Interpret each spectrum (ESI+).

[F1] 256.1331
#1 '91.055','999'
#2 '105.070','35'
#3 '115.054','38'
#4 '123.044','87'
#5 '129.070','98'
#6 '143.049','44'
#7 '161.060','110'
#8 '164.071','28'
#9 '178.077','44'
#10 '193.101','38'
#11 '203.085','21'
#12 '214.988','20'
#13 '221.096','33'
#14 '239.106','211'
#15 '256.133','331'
Ion formula C16H18NO2+; adduct and structure open. Energy setting: 27.5.
Peak assignments: 256.133: C16H18NO2+ precursor; 239.106: C16H15O2+; 161.060: C10H9O2+; 143.049: C10H7O+; 129.070: C10H9+; 123.044: C7H7O2+; 91.055: C7H7+

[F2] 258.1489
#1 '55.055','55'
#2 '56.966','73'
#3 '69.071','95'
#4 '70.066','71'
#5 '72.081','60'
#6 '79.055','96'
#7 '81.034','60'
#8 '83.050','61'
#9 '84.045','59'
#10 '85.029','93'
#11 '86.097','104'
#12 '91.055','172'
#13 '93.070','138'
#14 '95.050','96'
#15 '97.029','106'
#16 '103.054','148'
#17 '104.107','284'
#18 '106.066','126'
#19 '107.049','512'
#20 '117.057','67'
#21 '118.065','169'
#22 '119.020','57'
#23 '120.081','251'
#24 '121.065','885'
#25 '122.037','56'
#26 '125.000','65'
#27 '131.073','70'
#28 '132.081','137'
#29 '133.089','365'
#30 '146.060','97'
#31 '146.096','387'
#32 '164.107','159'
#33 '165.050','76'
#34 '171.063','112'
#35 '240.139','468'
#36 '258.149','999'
Ion formula C16H20NO2+; adduct and structure open. Energy setting: 27.5.
Peak assignments: 258.149: C16H20NO2+ precursor; 240.139: C16H18NO+; 164.107: C10H14NO+; 146.096: C10H12N+; 146.060: C9H8NO+; 132.081: C9H10N+; 121.065: C8H9O+; 120.081: C8H10N+; 118.065: C8H8N+; 107.049: C7H7O+; 106.066: C7H8N+; 104.107: C5H14NO+; 103.054: C8H7+; 97.029: C5H5O2+; 95.050: C6H7O+; 93.070: C7H9+; 91.055: C7H7+; 86.097: C5H12N+; 85.029: C4H5O2+; 84.045: C4H6NO+; 83.050: C5H7O+; 81.034: C5H5O+; 79.055: C6H7+; 72.081: C4H10N+; 70.066: C4H8N+; 69.071: C5H9+; 55.055: C4H7+

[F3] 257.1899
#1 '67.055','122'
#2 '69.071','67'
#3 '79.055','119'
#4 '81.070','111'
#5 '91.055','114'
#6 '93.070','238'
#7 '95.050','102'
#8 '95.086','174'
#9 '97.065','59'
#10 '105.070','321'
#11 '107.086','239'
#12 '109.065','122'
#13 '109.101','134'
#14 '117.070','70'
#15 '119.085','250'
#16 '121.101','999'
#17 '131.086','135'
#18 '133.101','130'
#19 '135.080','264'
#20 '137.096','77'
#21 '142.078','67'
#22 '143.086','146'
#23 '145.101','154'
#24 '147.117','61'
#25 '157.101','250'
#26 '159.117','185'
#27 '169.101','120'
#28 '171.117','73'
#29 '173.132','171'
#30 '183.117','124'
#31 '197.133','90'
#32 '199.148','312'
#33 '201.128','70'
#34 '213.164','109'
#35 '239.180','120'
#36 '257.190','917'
Ion formula C18H25O+; adduct and structure open. Class: Prenol lipids. Energy setting: 27.5.
Peak assignments: 257.190: C18H25O+ precursor; 239.180: C18H23+; 213.164: C16H21+; 201.128: C14H17O+; 199.148: C15H19+; 197.133: C15H17+; 183.117: C14H15+; 173.132: C13H17+; 171.117: C13H15+; 169.101: C13H13+; 159.117: C12H15+; 157.101: C12H13+; 147.117: C11H15+; 145.101: C11H13+; 143.086: C11H11+; 137.096: C9H13O+; 135.080: C9H11O+; 133.101: C10H13+; 131.086: C10H11+; 121.101: C9H13+; 119.085: C9H11+; 117.070: C9H9+; 109.101: C8H13+; 109.065: C7H9O+; 107.086: C8H11+; 105.070: C8H9+; 97.065: C6H9O+; 95.086: C7H11+; 95.050: C6H7O+; 93.070: C7H9+; 91.055: C7H7+; 81.070: C6H9+; 79.055: C6H7+; 69.071: C5H9+; 67.055: C5H7+

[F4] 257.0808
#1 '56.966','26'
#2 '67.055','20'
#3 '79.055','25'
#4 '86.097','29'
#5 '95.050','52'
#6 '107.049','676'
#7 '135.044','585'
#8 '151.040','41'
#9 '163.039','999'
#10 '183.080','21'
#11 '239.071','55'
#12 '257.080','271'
Likely formula C15H12O4 ([M+H]+, ion C15H13O4+). Energy setting: 27.5.
Peak assignments: 257.080: C15H13O4+ precursor; 239.071: C15H11O3+; 163.039: C9H7O3+; 151.040: C8H7O3+; 135.044: C8H7O2+; 107.049: C7H7O+; 95.050: C6H7O+

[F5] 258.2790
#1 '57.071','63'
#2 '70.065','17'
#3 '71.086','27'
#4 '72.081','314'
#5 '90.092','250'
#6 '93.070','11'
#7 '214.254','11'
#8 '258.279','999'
Ion formula C16H36NO+; adduct and structure open. Class: Organonitrogen compounds. Energy setting: 27.5.
Peak assignments: 258.279: C16H36NO+ precursor; 90.092: C4H12NO+; 72.081: C4H10N+; 71.086: C5H11+; 70.065: C4H8N+; 57.071: C4H9+

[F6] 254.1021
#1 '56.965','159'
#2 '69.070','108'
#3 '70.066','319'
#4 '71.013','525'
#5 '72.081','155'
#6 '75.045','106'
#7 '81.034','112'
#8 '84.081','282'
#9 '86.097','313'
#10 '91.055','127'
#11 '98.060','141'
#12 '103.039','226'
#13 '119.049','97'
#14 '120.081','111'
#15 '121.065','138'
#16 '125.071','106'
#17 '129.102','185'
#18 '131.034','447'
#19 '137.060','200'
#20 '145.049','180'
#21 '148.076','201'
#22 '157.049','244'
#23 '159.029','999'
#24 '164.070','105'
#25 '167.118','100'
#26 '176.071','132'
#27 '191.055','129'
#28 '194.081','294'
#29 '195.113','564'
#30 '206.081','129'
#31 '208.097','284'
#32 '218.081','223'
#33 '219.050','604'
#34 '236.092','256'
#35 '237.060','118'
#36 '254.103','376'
Likely formula C12H15NO5 ([M+H]+, ion C12H16NO5+). Energy setting: 27.5.
Peak assignments: 254.103: C12H16NO5+ precursor; 236.092: C12H14NO4+; 218.081: C12H12NO3+; 208.097: C11H14NO3+; 206.081: C11H12NO3+; 194.081: C10H12NO3+; 176.071: C10H10NO2+; 164.070: C9H10NO2+; 159.029: C6H7O5+; 157.049: C7H9O4+; 148.076: C9H10NO+; 145.049: C6H9O4+; 137.060: C8H9O2+; 131.034: C5H7O4+; 121.065: C8H9O+; 120.081: C8H10N+; 119.049: C8H7O+; 103.039: C4H7O3+; 98.060: C5H8NO+; 91.055: C7H7+; 86.097: C5H12N+; 84.081: C5H10N+; 81.034: C5H5O+; 75.045: C3H7O2+; 72.081: C4H10N+; 71.013: C3H3O2+; 70.066: C4H8N+; 69.070: C5H9+

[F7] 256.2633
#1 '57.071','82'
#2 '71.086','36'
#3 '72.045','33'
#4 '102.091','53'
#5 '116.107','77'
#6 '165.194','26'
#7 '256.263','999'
Likely formula C16H33NO ([M+H]+, ion C16H34NO+). Class: Fatty Acyls. Energy setting: 27.5.
Possible structures for C16H33NO [M+H]+ (probability): 30% N,N-dimethyltetradecanamide, CCCCCCCCCCCCCC(=O)N(C)C; 70% something else
Peak assignments: 256.263: C16H34NO+ precursor; 116.107: C6H14NO+; 102.091: C5H12NO+; 72.045: C3H6NO+; 71.086: C5H11+; 57.071: C4H9+

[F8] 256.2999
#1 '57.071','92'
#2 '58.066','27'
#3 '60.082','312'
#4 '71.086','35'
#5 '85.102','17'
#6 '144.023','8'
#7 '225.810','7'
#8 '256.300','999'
Trimethyltetradecylammonium, CCCCCCCCCCCCCC[N+](C)(C)C or a close isomer (C17H38N, [M]+). Class: Organonitrogen compounds. Energy setting: 27.5.
Possible structures for C17H38N [M]+ (probability): 94% Trimethyltetradecylammonium, CCCCCCCCCCCCCC[N+](C)(C)C; 6% something else
Peak assignments: 256.300: C17H38N+ precursor; 85.102: C6H13+; 71.086: C5H11+; 60.082: C3H10N+; 58.066: C3H8N+; 57.071: C4H9+

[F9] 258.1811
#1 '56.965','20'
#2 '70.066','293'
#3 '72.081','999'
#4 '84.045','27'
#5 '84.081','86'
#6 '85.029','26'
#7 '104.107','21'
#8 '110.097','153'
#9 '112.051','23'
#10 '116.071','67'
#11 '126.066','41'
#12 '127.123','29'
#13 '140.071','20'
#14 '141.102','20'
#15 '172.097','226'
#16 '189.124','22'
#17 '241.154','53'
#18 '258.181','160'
Likely formula C12H23N3O3 ([M+H]+, ion C12H24N3O3+). Energy setting: 27.5.
Peak assignments: 258.181: C12H24N3O3+ precursor; 241.154: C12H21N2O3+; 172.097: C8H14NO3+; 126.066: C5H8N3O+; 116.071: C5H10NO2+; 110.097: C7H12N+; 84.081: C5H10N+; 72.081: C4H10N+; 70.066: C4H8N+

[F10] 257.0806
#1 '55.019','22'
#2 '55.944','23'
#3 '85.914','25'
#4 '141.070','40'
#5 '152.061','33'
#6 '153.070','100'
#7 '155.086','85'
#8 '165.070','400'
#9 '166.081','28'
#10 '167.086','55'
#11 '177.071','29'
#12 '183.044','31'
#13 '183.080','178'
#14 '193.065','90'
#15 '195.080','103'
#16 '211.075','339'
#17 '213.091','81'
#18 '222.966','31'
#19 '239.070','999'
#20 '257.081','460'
Likely formula C15H12O4 ([M+H]+, ion C15H13O4+). Energy setting: 27.5.
Peak assignments: 257.081: C15H13O4+ precursor; 239.070: C15H11O3+; 213.091: C14H13O2+; 211.075: C14H11O2+; 195.080: C14H11O+; 193.065: C14H9O+; 183.080: C13H11O+; 167.086: C13H11+; 165.070: C13H9+; 155.086: C12H11+; 153.070: C12H9+; 141.070: C11H9+

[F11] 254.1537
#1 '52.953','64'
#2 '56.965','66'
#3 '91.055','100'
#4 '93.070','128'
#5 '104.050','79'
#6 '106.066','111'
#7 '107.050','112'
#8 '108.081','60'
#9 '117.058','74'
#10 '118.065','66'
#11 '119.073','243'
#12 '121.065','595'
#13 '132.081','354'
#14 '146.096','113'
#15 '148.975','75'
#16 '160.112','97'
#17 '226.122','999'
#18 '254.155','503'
Ion formula C17H20NO+; adduct and structure open. Energy setting: 27.5.
Peak assignments: 254.155: C17H20NO+ precursor; 226.122: C15H16NO+; 160.112: C11H14N+; 146.096: C10H12N+; 132.081: C9H10N+; 121.065: C8H9O+; 119.073: C8H9N+•; 118.065: C8H8N+; 108.081: C7H10N+; 107.050: C7H7O+; 106.066: C7H8N+; 104.050: C7H6N+; 93.070: C7H9+; 91.055: C7H7+

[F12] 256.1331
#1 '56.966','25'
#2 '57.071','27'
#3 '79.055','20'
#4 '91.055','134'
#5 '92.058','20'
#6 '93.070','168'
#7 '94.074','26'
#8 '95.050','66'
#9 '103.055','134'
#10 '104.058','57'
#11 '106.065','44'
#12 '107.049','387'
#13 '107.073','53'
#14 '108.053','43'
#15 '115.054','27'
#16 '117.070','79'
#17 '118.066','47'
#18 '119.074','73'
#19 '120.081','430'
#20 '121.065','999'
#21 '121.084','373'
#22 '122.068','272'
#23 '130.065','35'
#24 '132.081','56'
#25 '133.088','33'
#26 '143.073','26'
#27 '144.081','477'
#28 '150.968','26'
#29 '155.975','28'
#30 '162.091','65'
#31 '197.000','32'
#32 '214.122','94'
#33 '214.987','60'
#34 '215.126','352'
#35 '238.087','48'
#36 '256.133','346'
Likely formula C16H17NO2 ([M+H]+, ion C16H18NO2+). Energy setting: 27.5.
Possible structures for C16H17NO2 [M+H]+ (probability): 9% N-[4-[2-(4-hydroxyphenyl)ethyl]phenyl]acetamide, CC(=O)Nc1ccc(CCc2ccc(O)cc2)cc1; 5% CC(=O)Nc1ccccc1CCc1ccc(O)cc1 (in silico); 86% something else
Peak assignments: 256.133: C16H18NO2+ precursor; 162.091: C10H12NO+; 144.081: C10H10N+; 132.081: C9H10N+; 121.065: C8H9O+; 120.081: C8H10N+; 118.066: C8H8N+; 117.070: C9H9+; 107.049: C7H7O+; 106.065: C7H8N+; 103.055: C8H7+; 95.050: C6H7O+; 93.070: C7H9+; 91.055: C7H7+

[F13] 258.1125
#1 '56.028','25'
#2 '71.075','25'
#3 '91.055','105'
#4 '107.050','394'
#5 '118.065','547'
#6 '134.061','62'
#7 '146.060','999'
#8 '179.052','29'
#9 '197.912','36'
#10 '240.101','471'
Likely formula C15H15NO3 ([M+H]+, ion C15H16NO3+). Energy setting: 27.5.
Peak assignments: 146.060: C9H8NO+; 134.061: C8H8NO+; 118.065: C8H8N+; 107.050: C7H7O+; 91.055: C7H7+

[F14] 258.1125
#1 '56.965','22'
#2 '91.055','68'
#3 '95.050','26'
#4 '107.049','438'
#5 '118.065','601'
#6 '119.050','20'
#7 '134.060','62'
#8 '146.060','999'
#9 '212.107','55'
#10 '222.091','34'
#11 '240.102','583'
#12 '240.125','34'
Likely formula C15H15NO3 ([M+H]+, ion C15H16NO3+). Energy setting: 27.5.
Peak assignments: 240.102: C15H14NO2+; 212.107: C14H14NO+; 146.060: C9H8NO+; 134.060: C8H8NO+; 118.065: C8H8N+; 107.049: C7H7O+; 91.055: C7H7+

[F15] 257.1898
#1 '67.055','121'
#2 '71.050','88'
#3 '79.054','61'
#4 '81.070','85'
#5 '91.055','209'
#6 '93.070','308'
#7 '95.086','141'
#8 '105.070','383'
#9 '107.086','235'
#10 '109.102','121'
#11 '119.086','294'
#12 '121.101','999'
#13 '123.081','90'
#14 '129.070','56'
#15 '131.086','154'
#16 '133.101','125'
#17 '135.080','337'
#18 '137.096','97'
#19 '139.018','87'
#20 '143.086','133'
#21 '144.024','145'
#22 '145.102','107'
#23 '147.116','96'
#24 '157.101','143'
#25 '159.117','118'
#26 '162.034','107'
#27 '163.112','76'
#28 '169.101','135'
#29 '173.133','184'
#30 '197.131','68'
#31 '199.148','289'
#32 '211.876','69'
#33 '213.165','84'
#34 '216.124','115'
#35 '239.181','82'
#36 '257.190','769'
Ion formula C18H25O+; adduct and structure open. Class: Prenol lipids. Energy setting: 27.5.
Peak assignments: 257.190: C18H25O+ precursor; 239.181: C18H23+; 213.165: C16H21+; 199.148: C15H19+; 173.133: C13H17+; 169.101: C13H13+; 163.112: C11H15O+; 159.117: C12H15+; 157.101: C12H13+; 147.116: C11H15+; 145.102: C11H13+; 143.086: C11H11+; 137.096: C9H13O+; 135.080: C9H11O+; 133.101: C10H13+; 131.086: C10H11+; 129.070: C10H9+; 123.081: C8H11O+; 121.101: C9H13+; 119.086: C9H11+; 109.102: C8H13+; 107.086: C8H11+; 105.070: C8H9+; 95.086: C7H11+; 93.070: C7H9+; 91.055: C7H7+; 81.070: C6H9+; 79.054: C6H7+; 71.050: C4H7O+; 67.055: C5H7+

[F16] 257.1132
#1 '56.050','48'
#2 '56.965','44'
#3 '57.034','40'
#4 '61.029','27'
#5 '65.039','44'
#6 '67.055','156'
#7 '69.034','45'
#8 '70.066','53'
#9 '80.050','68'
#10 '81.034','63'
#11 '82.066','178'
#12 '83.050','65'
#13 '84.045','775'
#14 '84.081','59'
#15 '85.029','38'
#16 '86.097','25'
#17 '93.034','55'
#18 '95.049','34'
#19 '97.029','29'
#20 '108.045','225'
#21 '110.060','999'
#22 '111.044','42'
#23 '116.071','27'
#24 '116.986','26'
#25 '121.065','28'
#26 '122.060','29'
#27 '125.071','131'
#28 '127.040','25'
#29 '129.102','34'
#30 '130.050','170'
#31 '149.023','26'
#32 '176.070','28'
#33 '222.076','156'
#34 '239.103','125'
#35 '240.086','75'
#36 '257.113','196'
Likely formula C11H16N2O5 ([M+H]+, ion C11H17N2O5+). Class: Carboxylic acids and derivatives. Energy setting: 27.5.
Peak assignments: 257.113: C11H17N2O5+ precursor; 240.086: C11H14NO5+; 239.103: C11H15N2O4+; 222.076: C11H12NO4+; 130.050: C5H8NO3+; 125.071: C6H9N2O+; 111.044: C6H7O2+; 110.060: C6H8NO+; 108.045: C6H6NO+; 93.034: C6H5O+; 84.081: C5H10N+; 84.045: C4H6NO+; 83.050: C5H7O+; 82.066: C5H8N+; 81.034: C5H5O+; 80.050: C5H6N+; 70.066: C4H8N+; 69.034: C4H5O+; 67.055: C5H7+; 65.039: C5H5+; 57.034: C3H5O+; 56.050: C3H6N+

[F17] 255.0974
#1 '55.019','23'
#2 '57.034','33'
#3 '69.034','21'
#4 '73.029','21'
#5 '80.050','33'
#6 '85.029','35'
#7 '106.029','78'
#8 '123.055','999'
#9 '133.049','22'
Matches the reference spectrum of Nicotinamide riboside. Formula C11H15N2O5, ion [M]+, structure NC(=O)c1ccc[n+](C2OC(CO)C(O)C2O)c1. Compound class: Organic oxygen compounds / Organooxygen compounds. Energy setting: 27.5.
Peak assignments: 133.049: C5H9O4+ (*C1OC(CO)C(O)C1O); 123.055: C6H7N2O+; 106.029: C6H4NO+; 85.029: C4H5O2+; 73.029: C3H5O2+; 69.034: C4H5O+; 57.034: C3H5O+; 55.019: C3H3O+

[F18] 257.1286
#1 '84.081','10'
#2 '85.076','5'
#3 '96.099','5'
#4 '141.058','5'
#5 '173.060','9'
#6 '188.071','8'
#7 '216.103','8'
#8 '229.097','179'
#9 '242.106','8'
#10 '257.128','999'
Ion formula C15H17N2O2+; adduct and structure open. Energy setting: 27.5.
Peak assignments: 257.128: C15H17N2O2+ precursor; 229.097: C13H13N2O2+; 216.103: C13H14NO2+; 188.071: C11H10NO2+; 173.060: C11H9O2+; 84.081: C5H10N+

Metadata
Species named by the depositors: Marchantia polymorpha
Acquired on: Q Exactive
Dataset: Reference metabolome of Marchantia polymorpha, several tissues, redundant spectra removed
